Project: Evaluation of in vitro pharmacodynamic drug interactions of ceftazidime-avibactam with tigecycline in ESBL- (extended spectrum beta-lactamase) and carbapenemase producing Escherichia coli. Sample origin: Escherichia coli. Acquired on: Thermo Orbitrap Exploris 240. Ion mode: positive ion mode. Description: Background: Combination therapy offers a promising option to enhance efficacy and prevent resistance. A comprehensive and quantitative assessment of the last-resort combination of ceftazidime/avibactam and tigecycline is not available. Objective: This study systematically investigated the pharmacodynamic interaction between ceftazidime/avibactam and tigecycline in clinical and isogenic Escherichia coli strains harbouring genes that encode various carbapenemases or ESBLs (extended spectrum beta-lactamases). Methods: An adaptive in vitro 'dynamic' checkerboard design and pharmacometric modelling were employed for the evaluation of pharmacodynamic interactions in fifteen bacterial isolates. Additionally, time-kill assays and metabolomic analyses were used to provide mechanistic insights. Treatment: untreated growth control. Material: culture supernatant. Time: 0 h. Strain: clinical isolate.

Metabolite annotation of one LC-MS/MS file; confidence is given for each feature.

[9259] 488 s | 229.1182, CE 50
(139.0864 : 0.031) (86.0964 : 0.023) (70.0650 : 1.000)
Ion C10H17N2O4+, likely [M+H]+ of C10H16N2O4; structure open.
Peaks:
  70.0650: C4H8N+

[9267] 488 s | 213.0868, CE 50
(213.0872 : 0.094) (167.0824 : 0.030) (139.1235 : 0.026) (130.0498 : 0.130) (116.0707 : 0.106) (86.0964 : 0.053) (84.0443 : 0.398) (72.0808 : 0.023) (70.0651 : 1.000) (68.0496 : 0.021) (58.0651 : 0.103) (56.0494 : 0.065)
The ion is C9H13N2O4+.
Peaks:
  213.0872: C9H13N2O4+ precursor
  130.0498: C5H8NO3+ (C4H5NO lost)
  116.0707: C5H10NO2+ (C4H3NO2 lost)
  84.0443: C4H6NO+
  70.0651: C4H8N+
  58.0651: C3H8N+
  56.0494: C3H6N+

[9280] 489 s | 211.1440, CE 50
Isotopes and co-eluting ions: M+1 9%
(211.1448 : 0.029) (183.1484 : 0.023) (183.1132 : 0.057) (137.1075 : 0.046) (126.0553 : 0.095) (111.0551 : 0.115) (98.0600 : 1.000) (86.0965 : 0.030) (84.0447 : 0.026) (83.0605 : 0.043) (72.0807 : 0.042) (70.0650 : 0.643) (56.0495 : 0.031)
The ion is C11H19N2O2+.
Peaks:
  211.1448: C11H19N2O2+ precursor
  183.1132: C9H15N2O2+ (C2H4 lost)
  137.1075: C8H13N2+ (C3H6O2 lost)
  126.0553: C6H8NO2+ (C5H11N lost)
  111.0551: C5H7N2O+
  98.0600: C5H8NO+
  83.0605: C4H7N2+
  72.0807: C4H10N+
  70.0650: C4H8N+

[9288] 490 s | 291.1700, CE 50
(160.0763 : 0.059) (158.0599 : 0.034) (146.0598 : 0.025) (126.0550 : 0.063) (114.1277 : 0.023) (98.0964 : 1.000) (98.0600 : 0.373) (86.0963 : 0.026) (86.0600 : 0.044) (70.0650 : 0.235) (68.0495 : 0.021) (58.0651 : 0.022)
Ion C16H23N2O3+, likely [M+H]+ of C16H22N2O3; structure open.
Candidates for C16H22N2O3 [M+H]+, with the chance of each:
  ethyl piperidinoacetylaminobenzoate, CCOC(=O)c1ccc(NC(=O)CN2CCCCC2)cc1 0.40
  CN1CCCCC1C(=O)NC(Cc1ccccc1)C(=O)O 0.26
  something else 0.34
Peaks:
  160.0763: C10H10NO+
  126.0550: C6H8NO2+
  98.0964: C6H12N+
  98.0600: C5H8NO+
  86.0600: C4H8NO+
  70.0650: C4H8N+

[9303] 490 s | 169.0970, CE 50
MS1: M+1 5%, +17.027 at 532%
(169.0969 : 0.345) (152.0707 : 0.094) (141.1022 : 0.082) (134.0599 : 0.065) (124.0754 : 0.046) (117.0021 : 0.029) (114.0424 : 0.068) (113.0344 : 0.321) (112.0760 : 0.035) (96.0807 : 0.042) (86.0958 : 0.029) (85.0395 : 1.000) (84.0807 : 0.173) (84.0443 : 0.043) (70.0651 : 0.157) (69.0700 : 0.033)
The ion is C8H13N2O2+. Possibly formed in the source.
Peaks:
  169.0969: C8H13N2O2+ precursor
  152.0707: C8H10NO2+ (NH3 lost)
  141.1022: C7H13N2O+ (CO lost)
  134.0599: C8H8NO+ (H2O + NH3 lost)
  124.0754: C7H10NO+ (CH3NO lost)
  113.0344: C4H5N2O2+ (C4H8 lost)
  96.0807: C6H10N+ (C2H3NO2 lost)
  85.0395: C3H5N2O+ (C5H8O lost)
  84.0807: C5H10N+ (C3H3NO2 lost)
  84.0443: C4H6NO+ (C4H7NO lost)
  70.0651: C4H8N+ (C4H5NO2 lost)

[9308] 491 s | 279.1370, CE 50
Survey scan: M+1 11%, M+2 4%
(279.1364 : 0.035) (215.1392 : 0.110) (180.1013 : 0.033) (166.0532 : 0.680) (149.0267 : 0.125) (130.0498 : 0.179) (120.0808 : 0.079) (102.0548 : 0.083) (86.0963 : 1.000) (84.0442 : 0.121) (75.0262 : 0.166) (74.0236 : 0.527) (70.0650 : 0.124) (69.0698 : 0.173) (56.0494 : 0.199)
Ion C11H23N2O4S+, likely [M+H]+ of C11H22N2O4S; structure open.
Candidates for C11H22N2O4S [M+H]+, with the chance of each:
  Ile-Met(O), CCC(C)C(N)C(=O)NC(CC[S+](C)[O-])C(=O)O 0.32
  CC(C)CC(N)C(=O)NC(CCS(C)=O)C(=O)O 0.09
  something else 0.59
Peaks:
  279.1364: C11H23N2O4S+ precursor
  215.1392: C10H19N2O3+ (CH4OS lost)
  166.0532: C5H12NO3S+
  149.0267: C5H9O3S+
  130.0498: C5H8NO3+
  120.0808: C8H10N+
  102.0548: C4H8NO2+
  86.0963: C5H12N+
  84.0442: C4H6NO+
  74.0236: C2H4NO2+
  70.0650: C4H8N+
  69.0698: C5H9+
  56.0494: C3H6N+

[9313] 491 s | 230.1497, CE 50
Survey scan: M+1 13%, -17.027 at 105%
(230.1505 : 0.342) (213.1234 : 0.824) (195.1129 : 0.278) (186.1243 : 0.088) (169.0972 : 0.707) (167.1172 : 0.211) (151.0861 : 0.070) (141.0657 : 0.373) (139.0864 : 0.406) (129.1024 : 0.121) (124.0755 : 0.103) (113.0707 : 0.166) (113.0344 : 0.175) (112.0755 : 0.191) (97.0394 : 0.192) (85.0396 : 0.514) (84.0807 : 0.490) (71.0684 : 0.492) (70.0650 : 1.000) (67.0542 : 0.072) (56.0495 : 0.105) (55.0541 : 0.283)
Ion C10H20N3O3+, likely [M+H]+ of C10H19N3O3; structure open.
Candidates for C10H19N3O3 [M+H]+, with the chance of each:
  CC(O)C1NC(=O)C(CCCCN)NC1=O (in silico) 0.13
  something else 0.87
Peaks:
  230.1505: C10H20N3O3+ precursor
  213.1234: C10H17N2O3+ (NH3 lost)
  195.1129: C10H15N2O2+ (H2O + NH3 lost)
  186.1243: C8H16N3O2+ (C2H4O lost)
  169.0972: C8H13N2O2+ (C2H7NO lost)
  167.1172: C9H15N2O+ (CH5NO2 lost)
  151.0861: C8H11N2O+ (C2H9NO2 lost)
  141.0657: C6H9N2O2+ (C4H11NO lost)
  139.0864: C7H11N2O+ (C3H9NO2 lost)
  129.1024: C6H13N2O+
  124.0755: C7H10NO+
  113.0707: C5H9N2O+
  113.0344: C4H5N2O2+
  112.0755: C6H10NO+
  97.0394: C4H5N2O+
  85.0396: C3H5N2O+
  84.0807: C5H10N+
  70.0650: C4H8N+
  67.0542: C5H7+
  56.0495: C3H6N+
  55.0541: C4H7+

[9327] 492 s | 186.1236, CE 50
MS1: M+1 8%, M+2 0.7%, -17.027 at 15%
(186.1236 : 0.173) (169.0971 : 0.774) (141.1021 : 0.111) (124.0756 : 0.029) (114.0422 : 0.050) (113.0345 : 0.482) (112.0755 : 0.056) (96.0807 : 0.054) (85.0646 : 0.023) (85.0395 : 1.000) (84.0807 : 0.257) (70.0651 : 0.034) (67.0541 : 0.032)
The ion is C8H16N3O2+.
Candidates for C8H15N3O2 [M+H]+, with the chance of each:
  NCCCCC1NC(=O)CNC1=O 0.34
  something else 0.66
Peaks:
  186.1236: C8H16N3O2+ precursor
  169.0971: C8H13N2O2+ (NH3 lost)
  141.1021: C7H13N2O+ (CH3NO lost)
  113.0345: C4H5N2O2+ (C4H11N lost)
  112.0755: C6H10NO+ (C2H6N2O lost)
  96.0807: C6H10N+ (C2H6N2O2 lost)
  85.0395: C3H5N2O+
  84.0807: C5H10N+

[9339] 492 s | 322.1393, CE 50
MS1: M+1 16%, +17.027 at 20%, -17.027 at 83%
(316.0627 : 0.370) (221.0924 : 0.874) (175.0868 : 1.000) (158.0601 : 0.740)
Ion C15H20N3O5+, likely [M+H]+ of C15H19N3O5; structure open.
Candidates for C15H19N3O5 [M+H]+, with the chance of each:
  CC(O)C(NC(=O)C(N)CC1C(=O)Nc2ccccc21)C(=O)O (in silico) 0.06
  CC(O)C(NC(=O)C(N)Cc1c[nH]c2ccc(O)cc12)C(=O)O (in silico) 0.03
  CC(O)C(N)C(=O)NC(Cc1c[nH]c2ccc(O)cc12)C(=O)O (in silico) 0.03
  something else 0.88
Peaks:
  221.0924: C11H13N2O3+
  175.0868: C10H11N2O+
  158.0601: C10H8NO+

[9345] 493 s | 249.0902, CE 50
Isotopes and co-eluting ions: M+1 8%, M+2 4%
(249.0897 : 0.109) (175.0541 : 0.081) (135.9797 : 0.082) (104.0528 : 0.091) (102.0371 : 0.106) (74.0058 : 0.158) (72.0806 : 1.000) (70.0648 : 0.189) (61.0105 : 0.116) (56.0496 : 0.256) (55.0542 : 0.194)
The ion is C9H17N2O4S+. Class: Carboxylic acids and derivatives.
Peaks:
  249.0897: C9H17N2O4S+ precursor
  175.0541: C6H11N2O2S+ (C3H6O2 lost)
  104.0528: C4H10NS+
  102.0371: C4H8NS+
  74.0058: C2H4NS+
  72.0806: C4H10N+
  70.0648: C4H8N+
  61.0105: C2H5S+
  56.0496: C3H6N+
  55.0542: C4H7+

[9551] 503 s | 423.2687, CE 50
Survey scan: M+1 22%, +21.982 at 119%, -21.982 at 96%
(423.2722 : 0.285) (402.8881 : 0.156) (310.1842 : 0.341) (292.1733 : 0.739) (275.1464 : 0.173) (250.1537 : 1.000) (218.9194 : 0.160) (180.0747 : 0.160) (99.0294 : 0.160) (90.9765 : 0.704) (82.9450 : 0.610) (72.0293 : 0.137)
Ion C18H36N6NaO4+, likely [M+Na]+ of C18H36N6O4; structure open.
Peaks:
  423.2722: C18H36N6NaO4+ precursor
  310.1842: C12H25N5NaO3+
  292.1733: C12H23N5NaO2+
  275.1464: C9H19N6O4+
  180.0747: C6H11N3NaO2+

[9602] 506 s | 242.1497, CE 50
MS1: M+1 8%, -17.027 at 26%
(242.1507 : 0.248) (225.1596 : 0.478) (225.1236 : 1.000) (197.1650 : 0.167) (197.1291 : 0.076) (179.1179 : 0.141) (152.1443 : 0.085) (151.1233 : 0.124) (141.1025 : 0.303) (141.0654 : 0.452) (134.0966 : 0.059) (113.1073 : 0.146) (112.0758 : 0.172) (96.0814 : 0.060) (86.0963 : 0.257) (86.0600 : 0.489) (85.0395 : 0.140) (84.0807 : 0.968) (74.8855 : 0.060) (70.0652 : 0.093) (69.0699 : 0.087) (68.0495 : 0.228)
Ion C11H20N3O3+, likely [M+H]+ of C11H19N3O3; structure open.
Candidates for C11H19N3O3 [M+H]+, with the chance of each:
  NCCCCC1NC(=O)C2CC(O)CN2C1=O (in silico) 0.12
  something else 0.88
Peaks:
  242.1507: C11H20N3O3+ precursor
  225.1236: C11H17N2O3+ (NH3 lost)
  197.1291: C10H17N2O2+ (CH3NO lost)
  179.1179: C10H15N2O+ (CH5NO2 lost)
  151.1233: C9H15N2+ (C2H5NO3 lost)
  141.1025: C7H13N2O+
  141.0654: C6H9N2O2+
  134.0966: C9H12N+
  113.1073: C6H13N2+
  112.0758: C6H10NO+
  96.0814: C6H10N+
  86.0963: C5H12N+
  86.0600: C4H8NO+
  85.0395: C3H5N2O+
  84.0807: C5H10N+
  70.0652: C4H8N+
  69.0699: C5H9+
  68.0495: C4H6N+

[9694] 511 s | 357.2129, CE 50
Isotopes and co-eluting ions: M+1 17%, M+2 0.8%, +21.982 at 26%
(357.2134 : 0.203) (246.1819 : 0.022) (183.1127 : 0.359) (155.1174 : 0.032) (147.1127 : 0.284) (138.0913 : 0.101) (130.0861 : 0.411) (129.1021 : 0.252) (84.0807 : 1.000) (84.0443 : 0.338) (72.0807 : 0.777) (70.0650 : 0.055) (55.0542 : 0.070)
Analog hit: PyroGlu-Pro-Lys | NCCCCC(NC(=O)C1CCCN1C(=O)C1CCC(=O)N1)C(=O)O | [M+H]+ | delta +2.0157 | +H2. That gives C16H28N4O5 ([M+H]+). Probably two more hydrogens (a reduced form); the site is not known. The scaffold is a hypothesis.
Peaks:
  357.2134: C16H29N4O5+ precursor
  183.1127: C9H15N2O2+
  147.1127: C6H15N2O2+
  130.0861: C6H12NO2+
  129.1021: C6H13N2O+
  84.0807: C5H10N+
  84.0443: C4H6NO+
  72.0807: C4H10N+
  70.0650: C4H8N+

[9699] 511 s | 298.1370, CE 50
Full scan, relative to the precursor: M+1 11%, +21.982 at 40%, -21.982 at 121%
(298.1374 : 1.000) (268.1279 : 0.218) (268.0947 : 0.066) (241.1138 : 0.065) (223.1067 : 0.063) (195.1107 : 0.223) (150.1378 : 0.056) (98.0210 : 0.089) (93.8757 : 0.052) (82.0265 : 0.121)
Ion C11H21N3NaO5+, likely [M+Na]+ of C11H21N3O5; structure open.
Candidates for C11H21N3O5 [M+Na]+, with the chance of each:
  Ser-Ile-Gly, CCC(C)C(NC(=O)C(N)CO)C(=O)NCC(=O)O 0.08
  Ser-Leu-Gly, CC(C)CC(NC(=O)C(N)CO)C(=O)NCC(=O)O 0.04
  something else 0.88
Peaks:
  298.1374: C11H21N3NaO5+ precursor
  223.1067: C11H15N2O3+ (H6NNaO2 lost)
  195.1107: C8H16N2NaO2+
  98.0210: C2H5NNaO2+
  82.0265: C2H5NNaO+

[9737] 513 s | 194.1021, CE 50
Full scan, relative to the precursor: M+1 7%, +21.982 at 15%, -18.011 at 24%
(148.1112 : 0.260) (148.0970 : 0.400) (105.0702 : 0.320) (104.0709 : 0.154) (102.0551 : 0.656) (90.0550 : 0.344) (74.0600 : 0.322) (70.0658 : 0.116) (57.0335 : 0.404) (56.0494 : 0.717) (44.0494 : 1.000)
Ion C7H16NO5+, likely [M+H]+ of C7H15NO5; structure open.
Candidates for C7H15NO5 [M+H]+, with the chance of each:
  CC(NCC(O)C(O)CO)C(=O)O 0.32
  CC(NC(CO)(CO)CO)C(=O)O 0.16
  CC(O)C(=O)NC(CO)(CO)CO 0.04
  something else 0.48
Peaks:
  148.0970: C6H14NO3+ (CH2O2 lost)
  104.0709: C4H10NO2+ (C3H6O3 lost)
  102.0551: C4H8NO2+ (C3H8O3 lost)
  90.0550: C3H8NO2+
  74.0600: C3H8NO+
  70.0658: C4H8N+
  57.0335: C3H5O+
  56.0494: C3H6N+
  44.0494: C2H6N+

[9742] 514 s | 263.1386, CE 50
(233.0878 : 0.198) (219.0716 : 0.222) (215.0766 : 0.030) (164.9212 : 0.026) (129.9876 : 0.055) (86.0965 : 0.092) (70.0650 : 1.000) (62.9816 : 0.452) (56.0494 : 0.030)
The ion is C14H19N2O3+. Possibly formed in the source.
Peaks:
  86.0965: C5H12N+
  70.0650: C4H8N+

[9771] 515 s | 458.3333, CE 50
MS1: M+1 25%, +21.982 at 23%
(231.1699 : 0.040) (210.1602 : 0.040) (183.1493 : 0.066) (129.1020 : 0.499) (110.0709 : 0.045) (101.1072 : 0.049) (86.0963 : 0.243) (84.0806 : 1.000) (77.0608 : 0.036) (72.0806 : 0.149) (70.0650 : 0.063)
The ion is C22H44N5O5+.
Peaks:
  231.1699: C11H23N2O3+
  183.1493: C10H19N2O+
  129.1020: C6H13N2O+
  110.0709: C5H8N3+
  101.1072: C5H13N2+
  86.0963: C5H12N+
  84.0806: C5H10N+
  72.0806: C4H10N+
  70.0650: C4H8N+

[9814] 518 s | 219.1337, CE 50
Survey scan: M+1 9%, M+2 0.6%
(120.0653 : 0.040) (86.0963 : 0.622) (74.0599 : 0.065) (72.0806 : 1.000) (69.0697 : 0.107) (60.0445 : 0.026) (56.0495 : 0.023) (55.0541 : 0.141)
Ion C9H19N2O4+, likely [M+H]+ of C9H18N2O4; structure open.
Candidates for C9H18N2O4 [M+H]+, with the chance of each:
  isoleucylserine, CCC(C)C(N)C(=O)NC(CO)C(=O)O 0.26
  Leu-Ser, CC(C)CC(N)C(=O)NC(CO)C(=O)O 0.06
  something else 0.68
Peaks:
  86.0963: C5H12N+
  74.0599: C3H8NO+
  72.0806: C4H10N+
  69.0697: C5H9+
  55.0541: C4H7+

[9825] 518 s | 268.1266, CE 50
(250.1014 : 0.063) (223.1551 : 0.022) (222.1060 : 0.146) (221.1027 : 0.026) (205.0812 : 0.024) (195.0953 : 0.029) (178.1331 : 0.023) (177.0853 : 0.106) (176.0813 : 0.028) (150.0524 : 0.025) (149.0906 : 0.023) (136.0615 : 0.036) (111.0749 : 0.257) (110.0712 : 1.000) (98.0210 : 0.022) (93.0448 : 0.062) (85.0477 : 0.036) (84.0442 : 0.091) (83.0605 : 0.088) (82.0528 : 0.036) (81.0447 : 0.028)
The ion is C10H19N3NaO4+. Another ion of the same compound would help confirm this.
Peaks:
  110.0712: C5H8N3+
  93.0448: C5H5N2+
  84.0442: C4H6NO+
  83.0605: C4H7N2+

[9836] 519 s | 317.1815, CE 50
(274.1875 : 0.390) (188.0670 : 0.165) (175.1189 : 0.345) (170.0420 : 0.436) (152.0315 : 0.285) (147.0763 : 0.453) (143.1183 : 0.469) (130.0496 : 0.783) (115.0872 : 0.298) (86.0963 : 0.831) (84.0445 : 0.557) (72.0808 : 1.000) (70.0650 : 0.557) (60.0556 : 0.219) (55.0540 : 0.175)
Ion C13H25N4O5+, likely [M+H]+ of C13H24N4O5; structure open.
Peaks:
  188.0670: C6H10N3O4+
  175.1189: C6H15N4O2+
  147.0763: C5H11N2O3+
  143.1183: C7H15N2O+
  130.0496: C5H8NO3+
  115.0872: C5H11N2O+
  86.0963: C5H12N+
  84.0445: C4H6NO+
  72.0808: C4H10N+
  70.0650: C4H8N+
  55.0540: C4H7+
